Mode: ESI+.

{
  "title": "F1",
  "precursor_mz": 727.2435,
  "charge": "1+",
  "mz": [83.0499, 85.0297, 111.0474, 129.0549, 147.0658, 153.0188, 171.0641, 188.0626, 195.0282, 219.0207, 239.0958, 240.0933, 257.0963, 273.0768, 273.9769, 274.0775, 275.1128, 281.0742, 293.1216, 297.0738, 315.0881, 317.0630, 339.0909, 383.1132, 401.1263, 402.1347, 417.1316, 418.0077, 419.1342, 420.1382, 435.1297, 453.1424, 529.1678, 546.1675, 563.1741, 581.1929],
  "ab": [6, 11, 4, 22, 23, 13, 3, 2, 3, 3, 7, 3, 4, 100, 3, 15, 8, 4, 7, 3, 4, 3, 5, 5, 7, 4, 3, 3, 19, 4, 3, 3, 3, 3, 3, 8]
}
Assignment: Likely formula C33H42O18 ([M+H]+, ion C33H43O18+). Likely class: Flavonoids. tR 151 s.
Peak formulas, by exact mass: 83.0499 = C5H7O+; 85.0297 = C4H5O2+; 129.0549 = C6H9O3+; 147.0658 = C6H11O4+; 153.0188 = C7H5O4+; 273.0768 = C15H13O5+; 275.1128 = C12H19O7+; 293.1216 = C12H21O8+; 339.0909 = C12H19O11+; 383.1132 = C21H19O7+; 401.1263 = C14H25O13+; 419.1342 = C21H23O9+
Possible structures for C33H42O18 [M+H]+ (probability): Naringin 6''-rhamnoside, CC1OC(OCC2OC(Oc3cc(O)c4c(c3)OC(c3ccc(O)cc3)CC4=O)C(OC3OC(C)C(O)C(O)C3O)C(O)C2O)C(O)C(O)C1O, p=0.16; CC1OC(OC2C(OC3C(Oc4cc(O)c5c(c4)OC(c4ccc(O)cc4)CC5=O)OC(CO)C(O)C3O)OC(C)C(O)C2O)C(O)C(O)C1O (in silico), p=0.04; other, p=0.80

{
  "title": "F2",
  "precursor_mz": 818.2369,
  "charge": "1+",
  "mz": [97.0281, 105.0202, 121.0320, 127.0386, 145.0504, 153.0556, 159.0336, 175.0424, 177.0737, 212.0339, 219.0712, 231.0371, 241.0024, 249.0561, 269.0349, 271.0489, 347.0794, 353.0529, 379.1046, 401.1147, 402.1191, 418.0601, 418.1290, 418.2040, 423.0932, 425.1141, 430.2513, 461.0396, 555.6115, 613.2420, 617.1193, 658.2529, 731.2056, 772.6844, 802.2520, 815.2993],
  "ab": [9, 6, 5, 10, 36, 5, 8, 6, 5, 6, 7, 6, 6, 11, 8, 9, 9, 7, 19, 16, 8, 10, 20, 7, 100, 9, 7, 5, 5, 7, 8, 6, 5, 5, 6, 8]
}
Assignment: Likely formula C17H20O11 ([2M+NH4]+, ion C34H44NO22+). This ion alone may not settle the call. tR 149 s.
Peak formulas, by exact mass: 97.0281 = C5H5O2+; 127.0386 = C6H7O3+; 145.0504 = C6H9O4+; 153.0556 = C8H9O3+; 249.0561 = C16H9O3+; 347.0794 = C10H19O13+; 401.1147 = C28H17O3+; 402.1191 = C20H20NO8+; 418.0601 = C15H16NO13+; 418.1290 = C24H20NO6+; 423.0932 = C19H19O11+; 461.0396 = C13H17O18+; 617.1193 = C21H29O21+; 731.2056 = C31H39O20+ loss of C3H5NO2

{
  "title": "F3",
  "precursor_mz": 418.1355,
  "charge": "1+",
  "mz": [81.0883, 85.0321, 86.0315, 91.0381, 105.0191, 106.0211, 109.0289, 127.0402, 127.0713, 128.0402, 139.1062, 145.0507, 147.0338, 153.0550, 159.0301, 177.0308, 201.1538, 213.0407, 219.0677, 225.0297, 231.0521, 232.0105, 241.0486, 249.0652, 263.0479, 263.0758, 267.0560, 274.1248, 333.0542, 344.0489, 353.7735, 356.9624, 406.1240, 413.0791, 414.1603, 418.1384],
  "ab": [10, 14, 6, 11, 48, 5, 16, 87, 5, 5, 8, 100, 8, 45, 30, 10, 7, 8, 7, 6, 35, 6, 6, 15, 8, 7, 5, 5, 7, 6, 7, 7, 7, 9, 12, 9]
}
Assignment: Ion formula C17H24NO11+; adduct and structure open. tR 149 s.
Peak formulas, by exact mass: 91.0381 = C3H7O3+; 105.0191 = C3H5O4+; 109.0289 = C6H5O2+; 127.0402 = C6H7O3+; 145.0507 = C6H9O4+; 153.0550 = C8H9O3+; 213.0407 = C9H9O6+; 232.0105 = C7H6NO8+; 241.0486 = C14H9O4+; 263.0758 = C10H15O8+; 418.1384 = C17H24NO11+ (precursor)

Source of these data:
Species: Citrus sinensis
MS platform: maXis 4G
Preparation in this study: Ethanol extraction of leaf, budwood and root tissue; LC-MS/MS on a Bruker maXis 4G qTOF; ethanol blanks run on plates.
Material: Leaf
Strain: Ruby Red scion
Health: Sick
Disease rating: 4
Genotype: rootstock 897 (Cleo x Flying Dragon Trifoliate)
Setting: orchard grove
Extract: ethanol
Project: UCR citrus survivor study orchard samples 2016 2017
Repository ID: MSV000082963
